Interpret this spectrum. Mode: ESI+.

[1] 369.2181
(117.0717,6)
(130.0676,14)
(144.0832,29)
(145.0860,5)
(156.0835,7)
(158.0986,13)
(160.1141,7)
(170.0985,5)
(194.1182,7) C11H16NO2+
(206.1195,20) C12H16NO2+
(207.1213,4)
(212.1301,8)
(220.1333,16) C13H18NO2+
(224.1295,6) C12H18NO3+
(226.1461,18)
(238.1459,12)
(240.1615,5)
(248.1449,6) C18H18N+
(280.1366,6)
(294.1512,7) C19H20NO2+ (C3H9NO lost)
(298.1459,4)
(306.1508,4) C20H20NO2+ (C2H9NO lost)
(308.1665,5) C20H22NO2+ (C2H7NO lost)
(312.1615,5)
(326.1778,9) C20H24NO3+ (C2H5N lost)
(338.1787,11)
(339.1803,5)
(369.2193,100) C22H29N2O3+ precursor
Result: [M+H]+, C22H28N2O3, COC(=O)C1C(O)CCC2CN3CCc4c([nH]c5ccc(C)cc45)C3CC21, Alpha-methylyohimbine [level 2] Isomers are not excluded.

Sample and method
Material: standard: Alpha-methylyohimbine
Run type: standard
Extract: methanol
Method: Agilent 6530 ESI-Q-TOF positive mode, C18, MS/MS 30/50/70 eV
Title: MetaboLights MTBLS142 - GNPS Collected tandem mass spectrometry data on monoterpene indole alkaloids from natural product chemistry research
Keywords: GNPS Metabolomics MetaboLights
